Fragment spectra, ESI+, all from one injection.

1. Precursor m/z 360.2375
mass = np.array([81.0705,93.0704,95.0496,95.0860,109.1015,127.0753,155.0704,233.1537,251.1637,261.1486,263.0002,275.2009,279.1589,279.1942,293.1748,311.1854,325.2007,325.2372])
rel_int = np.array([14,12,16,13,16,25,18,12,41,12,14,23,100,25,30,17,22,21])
C18H34NO6+; most likely C18H30O6 as [M+NH4]+. No structure assigned. Retention 537 s.
Peak formulas, by exact mass: 81.0705 C6H9+ | 93.0704 C7H9+ | 95.0496 C6H7O+ | 95.0860 C7H11+ | 109.1015 C8H13+ | 127.0753 C7H11O2+ | 155.0704 C8H11O3+ | 233.1537 C15H21O2+ | 251.1637 C15H23O3+ | 261.1486 C16H21O3+ (C2H13NO3 lost) | 279.1589 C16H23O4+ (C2H11NO2 lost) | 293.1748 C17H25O4+ (CH9NO2 lost) | 311.1854 C17H27O5+ (CH7NO lost) | 325.2007 C18H29O5+ (H2O + NH3 lost)

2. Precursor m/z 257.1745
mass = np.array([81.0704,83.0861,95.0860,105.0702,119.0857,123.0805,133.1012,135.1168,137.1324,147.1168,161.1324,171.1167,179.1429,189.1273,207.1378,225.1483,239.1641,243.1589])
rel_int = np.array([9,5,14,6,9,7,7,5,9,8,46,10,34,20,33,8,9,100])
Composition C14H25O4+; not identified further. Retention 538 s.
Peak formulas, by exact mass: 81.0704 C6H9+ | 83.0861 C6H11+ | 95.0860 C7H11+ | 105.0702 C8H9+ | 119.0857 C9H11+ | 123.0805 C8H11O+ | 133.1012 C10H13+ | 135.1168 C10H15+ | 137.1324 C10H17+ | 147.1168 C11H15+ | 161.1324 C12H17+ (C2H8O4 lost) | 171.1167 C13H15+ (CH10O4 lost) | 179.1429 C12H19O+ (C2H6O3 lost) | 189.1273 C13H17O+ (CH8O3 lost) | 207.1378 C13H19O2+ (CH6O2 lost) | 225.1483 C13H21O3+ (CH4O lost) | 239.1641 C14H23O3+ (H2O lost) | 243.1589 C13H23O4+ (CH2 lost)

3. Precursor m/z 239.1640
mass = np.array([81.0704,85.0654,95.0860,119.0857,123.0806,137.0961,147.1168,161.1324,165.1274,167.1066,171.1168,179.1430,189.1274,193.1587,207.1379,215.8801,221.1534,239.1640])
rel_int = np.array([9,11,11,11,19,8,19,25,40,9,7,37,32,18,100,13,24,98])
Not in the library, but it fragments like Methyl jasmonate (CCC=CCC1C(=O)CCC1CC(=O)OC) offset by +14.0157 = +CH2. Likely C14H22O3, observed as [M+H]+. Suggests one more CH2 (methylated form or homolog). The scaffold is a hypothesis. Retention 537 s.
Peak formulas, by exact mass: 81.0704 C6H9+ | 85.0654 C5H9O+ | 95.0860 C7H11+ | 119.0857 C9H11+ | 123.0806 C8H11O+ | 137.0961 C9H13O+ | 147.1168 C11H15+ (C3H8O3 lost) | 161.1324 C12H17+ (C2H6O3 lost) | 165.1274 C11H17O+ (C3H6O2 lost) | 179.1430 C12H19O+ (C2H4O2 lost) | 189.1274 C13H17O+ (CH6O2 lost) | 207.1379 C13H19O2+ (CH4O lost) | 221.1534 C14H21O2+ (H2O lost) | 239.1640 C14H23O3+ (precursor)

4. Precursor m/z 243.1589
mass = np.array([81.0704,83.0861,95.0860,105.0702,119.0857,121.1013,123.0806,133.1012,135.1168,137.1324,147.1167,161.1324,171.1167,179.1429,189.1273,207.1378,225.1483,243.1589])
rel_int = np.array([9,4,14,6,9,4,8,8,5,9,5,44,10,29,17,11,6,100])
Composition C13H23O4+; not identified further. Retention 538 s.
Peak formulas, by exact mass: 81.0704 C6H9+ | 83.0861 C6H11+ | 95.0860 C7H11+ | 105.0702 C8H9+ | 119.0857 C9H11+ | 121.1013 C9H13+ | 123.0806 C8H11O+ | 133.1012 C10H13+ | 135.1168 C10H15+ | 137.1324 C10H17+ | 147.1167 C11H15+ (C2H8O4 lost) | 161.1324 C12H17+ (CH6O4 lost) | 171.1167 C13H15+ (H8O4 lost) | 179.1429 C12H19O+ (CH2O2 + H2O lost) | 189.1273 C13H17O+ (3 H2O lost) | 207.1378 C13H19O2+ (2 H2O lost) | 225.1483 C13H21O3+ (H2O lost) | 243.1589 C13H23O4+ (precursor)

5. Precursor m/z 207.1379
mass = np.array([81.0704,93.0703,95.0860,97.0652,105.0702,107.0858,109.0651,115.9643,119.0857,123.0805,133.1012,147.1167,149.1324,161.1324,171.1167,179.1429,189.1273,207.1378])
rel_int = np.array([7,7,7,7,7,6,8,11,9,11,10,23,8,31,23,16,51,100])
Composition C13H19O2+; not identified further. May be an in-source fragment of scan 2. Retention 538 s.
Peak formulas, by exact mass: 81.0704 C6H9+ | 93.0703 C7H9+ | 95.0860 C7H11+ | 97.0652 C6H9O+ | 105.0702 C8H9+ | 107.0858 C8H11+ | 109.0651 C7H9O+ (C6H10O lost) | 119.0857 C9H11+ (C4H8O2 lost) | 123.0805 C8H11O+ (C5H8O lost) | 133.1012 C10H13+ (C3H6O2 lost) | 147.1167 C11H15+ (C2H4O2 lost) | 149.1324 C11H17+ (C2H2O2 lost) | 161.1324 C12H17+ (CH2O2 lost) | 171.1167 C13H15+ (2 H2O lost) | 179.1429 C12H19O+ (CO lost) | 189.1273 C13H17O+ (H2O lost) | 207.1378 C13H19O2+ (precursor)

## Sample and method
Study organism: Synechococcus and Environmental
Instrument: Q-Exactive HF
Study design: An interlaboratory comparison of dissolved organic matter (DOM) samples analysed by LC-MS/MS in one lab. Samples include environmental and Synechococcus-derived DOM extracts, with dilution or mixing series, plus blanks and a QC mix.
Preparation in this study: DOM extracted on PPL solid phase; LC-MS/MS on Q-Exactive HF in positive mode, data-dependent MS2.
Method: Q-Exactive HF, positive mode, MS2
Study: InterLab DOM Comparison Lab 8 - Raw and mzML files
